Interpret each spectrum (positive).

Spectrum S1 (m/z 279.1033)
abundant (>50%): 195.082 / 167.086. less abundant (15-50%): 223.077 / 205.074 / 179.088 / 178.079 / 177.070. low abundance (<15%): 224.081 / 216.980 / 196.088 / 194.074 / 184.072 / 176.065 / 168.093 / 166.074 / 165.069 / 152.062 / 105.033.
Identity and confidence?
Composition C18H15O3+; not identified further. (p = 1.00). Observed at 420 s.
Peak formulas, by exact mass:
- 223.077 = C15H11O2+
- 195.082 = C14H11O+
- 177.070 = C14H9+
- 167.086 = C13H11+
- 165.069 = C13H9+
- 105.033 = C7H5O+
Possible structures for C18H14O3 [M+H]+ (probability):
- 0.29 2-ethoxy-3-phenylnaphthalene-1,4-dione, CCOC1=C(c2ccccc2)C(=O)c2ccccc2C1=O
- 0.71 not listed

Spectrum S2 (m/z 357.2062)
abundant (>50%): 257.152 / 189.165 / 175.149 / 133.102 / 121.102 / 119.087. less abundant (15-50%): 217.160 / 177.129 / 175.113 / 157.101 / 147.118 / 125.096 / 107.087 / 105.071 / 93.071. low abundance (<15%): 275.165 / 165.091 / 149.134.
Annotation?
Ion C20H30NaO4+, likely [M+Na]+ of C20H30O4; structure open. (p = 0.90). Observed at 423 s.
Peak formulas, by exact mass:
- 275.165 = C17H23O3+
- 257.152 = C15H22NaO2+
- 217.160 = C15H21O+
- 189.165 = C14H21+
- 177.129 = C12H17O+
- 175.149 = C13H19+
- 175.113 = C12H15O+
- 165.091 = C10H13O2+
- 157.101 = C12H13+
- 149.134 = C11H17+
- 147.118 = C11H15+
- 133.102 = C10H13+
- 125.096 = C8H13O+
- 121.102 = C9H13+
- 119.087 = C9H11+
- 107.087 = C8H11+
- 105.071 = C8H9+
- 93.071 = C7H9+
Possible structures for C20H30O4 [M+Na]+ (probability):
- 0.18 Crispanone, CC=C(C)C(=O)OC1C=C(C)CCC2(O)C(C(C)C)CC(=O)C12C
- 0.09 Lapidine, CC=C(C)C(=O)OC1CC(C)=CC(=O)C2(C)CCC(O)(C(C)C)C12
- 0.73 not listed

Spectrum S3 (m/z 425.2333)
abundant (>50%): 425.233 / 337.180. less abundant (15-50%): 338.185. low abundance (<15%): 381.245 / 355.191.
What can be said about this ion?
Ion C24H34NaO5+, likely [M+Na]+ of C24H34O5; structure open. (p = 0.96). Observed at 432 s.

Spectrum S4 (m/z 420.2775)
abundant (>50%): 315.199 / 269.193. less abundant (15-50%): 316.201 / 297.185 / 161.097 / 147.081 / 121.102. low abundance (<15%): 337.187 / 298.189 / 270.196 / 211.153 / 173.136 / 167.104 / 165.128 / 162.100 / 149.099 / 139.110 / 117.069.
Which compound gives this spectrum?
Composition C24H38NO5+; not identified further. Class: Prenol lipids. (p = 0.99). Observed at 432 s.
Peak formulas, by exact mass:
- 269.193 = C19H25O+
- 165.128 = C11H17O+
- 161.097 = C11H13O+
- 147.081 = C10H11O+
- 121.102 = C9H13+
- 117.069 = C9H9+

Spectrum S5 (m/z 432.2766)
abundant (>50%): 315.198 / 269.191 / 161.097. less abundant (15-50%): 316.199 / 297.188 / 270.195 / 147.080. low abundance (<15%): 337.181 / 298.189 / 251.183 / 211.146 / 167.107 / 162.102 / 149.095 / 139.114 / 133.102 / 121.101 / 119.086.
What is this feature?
Ion C25H38NO5+, likely [M+NH4]+ of C25H34O5; structure open. Class: Prenol lipids. (p = 0.99). Observed at 445 s.
Peak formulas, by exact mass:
- 337.181 = C22H25O3+
- 315.198 = C20H27O3+
- 297.188 = C20H25O2+
- 269.191 = C19H25O+
- 167.107 = C10H15O2+
- 161.097 = C11H13O+
- 149.095 = C10H13O+
- 147.080 = C10H11O+
- 133.102 = C10H13+
- 121.101 = C9H13+
- 119.086 = C9H11+

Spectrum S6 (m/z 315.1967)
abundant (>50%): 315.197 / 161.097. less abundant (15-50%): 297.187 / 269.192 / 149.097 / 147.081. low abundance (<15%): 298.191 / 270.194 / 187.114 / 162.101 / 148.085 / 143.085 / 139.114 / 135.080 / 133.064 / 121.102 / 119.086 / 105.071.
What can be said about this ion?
Composition C20H27O3+; not identified further. (p = 1.00). Observed at 452 s.
Peak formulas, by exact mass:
- 315.197 = C20H27O3+ (precursor)
- 297.187 = C20H25O2+
- 269.192 = C19H25O+
- 187.114 = C13H15O+
- 161.097 = C11H13O+
- 149.097 = C10H13O+
- 147.081 = C10H11O+
- 143.085 = C11H11+
- 135.080 = C9H11O+
- 133.064 = C9H9O+
- 121.102 = C9H13+
- 119.086 = C9H11+
- 105.071 = C8H9+

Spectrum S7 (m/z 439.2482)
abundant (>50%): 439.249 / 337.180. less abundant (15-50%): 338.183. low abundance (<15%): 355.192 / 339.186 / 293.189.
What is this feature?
Ion C25H36NaO5+, likely [M+Na]+ of C25H36O5; structure open. (p = 0.96). Observed at 452 s.

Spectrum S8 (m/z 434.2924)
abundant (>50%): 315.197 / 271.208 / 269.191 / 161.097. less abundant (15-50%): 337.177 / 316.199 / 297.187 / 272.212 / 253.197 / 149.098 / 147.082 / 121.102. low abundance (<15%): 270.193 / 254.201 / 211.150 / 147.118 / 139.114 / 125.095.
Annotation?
Ion C25H40NO5+, likely [M+NH4]+ of C25H36O5; structure open. Class: Prenol lipids. (p = 0.95). Observed at 453 s.
Peak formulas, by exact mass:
- 315.197 = C20H27O3+
- 271.208 = C19H27O+
- 269.191 = C19H25O+
- 253.197 = C19H25+
- 211.150 = C16H19+
- 161.097 = C11H13O+
- 149.098 = C10H13O+
- 147.118 = C11H15+
- 147.082 = C10H11O+
- 125.095 = C8H13O+
- 121.102 = C9H13+

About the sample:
Source given for the study: food metagenome
MS platform: maXis
Extract: ethanol-water (19:1)
Setting: solid material, frozen
Food category: food_source_plant
Method: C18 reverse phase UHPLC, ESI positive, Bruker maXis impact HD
Material: Hummus
Data set: GFOP - Food - Beverage - Data set 1
Repository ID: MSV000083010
